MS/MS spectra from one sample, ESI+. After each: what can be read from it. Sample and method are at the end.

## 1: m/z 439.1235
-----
69.0341:13 = C4H5O+
97.0288:40 = C5H5O2+
163.0389:100
181.0492:7 = C9H9O4+
325.0913:7 = C15H17O8+
439.1228:4 = C20H23O11+ (precursor)
-----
C20H23O11+; most likely C20H22O11 as [M+H]+. No structure assigned. RT 2.5 min.
Possible structures for C20H22O11 [M+H]+ (probability): O=C(C=Cc1ccc(O)c(O)c1)OCC1OC(OCC2=CCOC2=O)C(O)C(O)C1O (in silico), p=0.14 | not listed, p=0.86

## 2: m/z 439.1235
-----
69.0341:14 = C4H5O+
97.0288:43 = C5H5O2+
163.0389:100
181.0497:6 = C9H9O4+
325.0912:7 = C15H17O8+
-----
C20H23O11+; most likely C20H22O11 as [M+H]+. No structure assigned. RT 2.5 min.
Possible structures for C20H22O11 [M+H]+ (probability): O=C(C=Cc1ccc(O)c(O)c1)OCC1OC(OCC2=CCOC2=O)C(O)C(O)C1O (in silico), p=0.14 | not listed, p=0.86

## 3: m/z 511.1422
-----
131.1587:1
174.1525:2
336.9711:2
337.0057:3 = C10H9O13+
337.1265:2
381.3935:2
435.0892:24 = C18H20NaO11+ loss of C3H8O2
450.1121:3
465.1394:2 = C20H26NaO11+ loss of CH2O2
467.1156:4 = C19H24NaO12+ loss of C2H4O
479.1156:51 = C20H24NaO12+ loss of CH4O
493.1302:25 = C21H26NaO12+ loss of H2O
499.7303:2
511.1419:100 = C21H28NaO13+ (precursor)
-----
Tentative composition C21H28NaO13+. RT 2.5 min.

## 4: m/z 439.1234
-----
69.0341:14 = C4H5O+
97.0288:40 = C5H5O2+
163.0388:100
181.0496:7 = C9H9O4+
325.0931:6 = C15H17O8+
-----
C20H23O11+; most likely C20H22O11 as [M+H]+. No structure assigned. RT 2.5 min.
Possible structures for C20H22O11 [M+H]+ (probability): O=C(C=Cc1ccc(O)c(O)c1)OCC1OC(OCC2=CCOC2=O)C(O)C(O)C1O (in silico), p=0.14 | not listed, p=0.86

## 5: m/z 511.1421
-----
72.9885:1
84.9863:1
107.9235:1
163.0383:2
347.0726:1
435.0895:22 = C18H20NaO11+ loss of C3H8O2
450.1138:2
465.1350:2 = C20H26NaO11+ loss of CH2O2
465.6521:1
467.1156:5 = C19H24NaO12+ loss of C2H4O
479.0471:1
479.1158:44 = C20H24NaO12+ loss of CH4O
493.1312:25 = C21H26NaO12+ loss of H2O
511.1419:100 = C21H28NaO13+ (precursor)
-----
Tentative composition C21H28NaO13+. RT 2.5 min.

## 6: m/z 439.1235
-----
69.0342:14 = C4H5O+
97.0288:47 = C5H5O2+
163.0389:100
181.0498:6 = C9H9O4+
325.0911:9 = C15H17O8+
336.9957:3
-----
C20H23O11+; most likely C20H22O11 as [M+H]+. No structure assigned. RT 2.5 min.
Possible structures for C20H22O11 [M+H]+ (probability): O=C(C=Cc1ccc(O)c(O)c1)OCC1OC(OCC2=CCOC2=O)C(O)C(O)C1O (in silico), p=0.14 | not listed, p=0.86

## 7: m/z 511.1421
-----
347.0732:2
435.0893:20 = C18H20NaO11+ loss of C3H8O2
450.1173:3
465.1350:1
467.1154:6 = C19H24NaO12+ loss of C2H4O
479.1159:46 = C20H24NaO12+ loss of CH4O
493.0601:1
493.1317:23 = C21H26NaO12+ loss of H2O
511.1421:100 = C21H28NaO13+ (precursor)
-----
Tentative composition C21H28NaO13+. RT 2.6 min.

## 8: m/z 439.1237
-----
69.0342:17 = C4H5O+
97.0288:53 = C5H5O2+
163.0389:100
181.0491:9 = C9H9O4+
325.0927:7 = C15H17O8+
417.2741:2
-----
C20H23O11+; most likely C20H22O11 as [M+H]+. No structure assigned. RT 2.6 min.
Possible structures for C20H22O11 [M+H]+ (probability): O=C(C=Cc1ccc(O)c(O)c1)OCC1OC(OCC2=CCOC2=O)C(O)C(O)C1O (in silico), p=0.14 | not listed, p=0.86

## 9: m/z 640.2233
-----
120.0810:54
163.0389:18
166.0862:100 = C9H12NO2+
325.0920:3
-----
Formula only (level 4): ion C29H38NO15+; adduct uncertain. RT 2.6 min.

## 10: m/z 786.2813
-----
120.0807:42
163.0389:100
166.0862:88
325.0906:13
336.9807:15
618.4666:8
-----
Unknown. RT 2.6 min.

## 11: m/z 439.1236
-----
69.0342:14 = C4H5O+
97.0288:42 = C5H5O2+
145.0284:2
163.0389:100
181.0496:6 = C9H9O4+
325.0923:8 = C15H17O8+
-----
C20H23O11+; most likely C20H22O11 as [M+H]+. No structure assigned. RT 2.6 min.
Possible structures for C20H22O11 [M+H]+ (probability): O=C(C=Cc1ccc(O)c(O)c1)OCC1OC(OCC2=CCOC2=O)C(O)C(O)C1O (in silico), p=0.14 | not listed, p=0.86

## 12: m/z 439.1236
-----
69.0342:14 = C4H5O+
97.0288:39 = C5H5O2+
163.0389:100
181.0492:6 = C9H9O4+
325.0909:8 = C15H17O8+
337.0023:3
-----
C20H23O11+; most likely C20H22O11 as [M+H]+. No structure assigned. RT 2.6 min.
Possible structures for C20H22O11 [M+H]+ (probability): O=C(C=Cc1ccc(O)c(O)c1)OCC1OC(OCC2=CCOC2=O)C(O)C(O)C1O (in silico), p=0.14 | not listed, p=0.86

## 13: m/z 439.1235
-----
69.0342:17 = C4H5O+
97.0288:45 = C5H5O2+
163.0388:100
181.0496:6 = C9H9O4+
325.0913:6 = C15H17O8+
336.9601:2
336.9962:3
-----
C20H23O11+; most likely C20H22O11 as [M+H]+. No structure assigned. RT 2.6 min.
Possible structures for C20H22O11 [M+H]+ (probability): O=C(C=Cc1ccc(O)c(O)c1)OCC1OC(OCC2=CCOC2=O)C(O)C(O)C1O (in silico), p=0.14 | not listed, p=0.86

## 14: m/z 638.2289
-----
69.0341:9 = C4H5O+
81.0342:6 = C5H5O+
82.8828:4
99.0445:5 = C5H7O2+
101.1048:4
163.0389:100
181.0322:6
243.0867:12 = C11H15O6+
260.2815:5
325.0913:15 = C15H17O8+
336.9706:9
337.0076:6
423.1306:5
592.3095:5
-----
C26H40NO17+; most likely C26H36O17 as [M+NH4]+. No structure assigned. RT 2.7 min.

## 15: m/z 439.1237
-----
69.0341:13 = C4H5O+
97.0288:41 = C5H5O2+
163.0389:100
181.0499:5 = C9H9O4+
325.0917:8 = C15H17O8+
336.9605:2
336.9955:2
-----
C20H23O11+; most likely C20H22O11 as [M+H]+. No structure assigned. RT 2.7 min.
Possible structures for C20H22O11 [M+H]+ (probability): O=C(C=Cc1ccc(O)c(O)c1)OCC1OC(OCC2=CCOC2=O)C(O)C(O)C1O (in silico), p=0.14 | not listed, p=0.86

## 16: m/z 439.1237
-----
69.0342:15 = C4H5O+
97.0288:44 = C5H5O2+
163.0389:100
181.0502:5 = C9H9O4+
325.0915:8 = C15H17O8+
336.9717:3
337.0083:2
-----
C20H23O11+; most likely C20H22O11 as [M+H]+. No structure assigned. RT 2.7 min.
Possible structures for C20H22O11 [M+H]+ (probability): O=C(C=Cc1ccc(O)c(O)c1)OCC1OC(OCC2=CCOC2=O)C(O)C(O)C1O (in silico), p=0.14 | not listed, p=0.86

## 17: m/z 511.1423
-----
103.9122:1
151.0171:1
347.0734:2
367.0680:1
435.0896:24 = C18H20NaO11+ loss of C3H8O2
450.1127:3
467.1164:4
479.1158:46 = C20H24NaO12+ loss of CH4O
493.1314:23 = C21H26NaO12+ loss of H2O
511.1421:100 = C21H28NaO13+ (precursor)
-----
Tentative composition C21H28NaO13+. RT 2.7 min.

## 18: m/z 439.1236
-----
69.0341:15 = C4H5O+
97.0288:40 = C5H5O2+
163.0389:100
181.0500:5 = C9H9O4+
325.0933:5 = C15H17O8+
336.9779:3
337.0144:2
-----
C20H23O11+; most likely C20H22O11 as [M+H]+. No structure assigned. RT 2.7 min.
Possible structures for C20H22O11 [M+H]+ (probability): O=C(C=Cc1ccc(O)c(O)c1)OCC1OC(OCC2=CCOC2=O)C(O)C(O)C1O (in silico), p=0.14 | not listed, p=0.86

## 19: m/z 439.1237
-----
69.0341:11 = C4H5O+
97.0287:42 = C5H5O2+
163.0389:100
181.0503:5 = C9H9O4+
325.0923:7 = C15H17O8+
336.9691:2
337.0024:2
-----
C20H23O11+; most likely C20H22O11 as [M+H]+. No structure assigned. RT 2.8 min.
Possible structures for C20H22O11 [M+H]+ (probability): O=C(C=Cc1ccc(O)c(O)c1)OCC1OC(OCC2=CCOC2=O)C(O)C(O)C1O (in silico), p=0.14 | not listed, p=0.86

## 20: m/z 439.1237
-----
69.0342:16 = C4H5O+
97.0288:42 = C5H5O2+
163.0388:100
181.0496:4
325.0918:6 = C15H17O8+
336.8861:2
336.9211:4
-----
C20H23O11+; most likely C20H22O11 as [M+H]+. No structure assigned. RT 2.8 min.
Possible structures for C20H22O11 [M+H]+ (probability): O=C(C=Cc1ccc(O)c(O)c1)OCC1OC(OCC2=CCOC2=O)C(O)C(O)C1O (in silico), p=0.14 | not listed, p=0.86

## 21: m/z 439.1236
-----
69.0342:12 = C4H5O+
97.0288:40 = C5H5O2+
163.0389:100
181.0503:5 = C9H9O4+
325.0911:7 = C15H17O8+
336.9501:3
336.9863:3
-----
C20H23O11+; most likely C20H22O11 as [M+H]+. No structure assigned. RT 2.8 min.
Possible structures for C20H22O11 [M+H]+ (probability): O=C(C=Cc1ccc(O)c(O)c1)OCC1OC(OCC2=CCOC2=O)C(O)C(O)C1O (in silico), p=0.14 | not listed, p=0.86

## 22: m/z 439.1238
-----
69.0341:12 = C4H5O+
97.0288:42 = C5H5O2+
163.0389:100
181.0500:7 = C9H9O4+
325.0934:7 = C15H17O8+
-----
C20H23O11+; most likely C20H22O11 as [M+H]+. No structure assigned. RT 2.9 min.
Possible structures for C20H22O11 [M+H]+ (probability): O=C(C=Cc1ccc(O)c(O)c1)OCC1OC(OCC2=CCOC2=O)C(O)C(O)C1O (in silico), p=0.14 | not listed, p=0.86

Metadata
Source: Dicksonia antarctica
MS platform: Orbitrap Fusion
Setting: botanical garden, adult live plants
Material: leaf
Title: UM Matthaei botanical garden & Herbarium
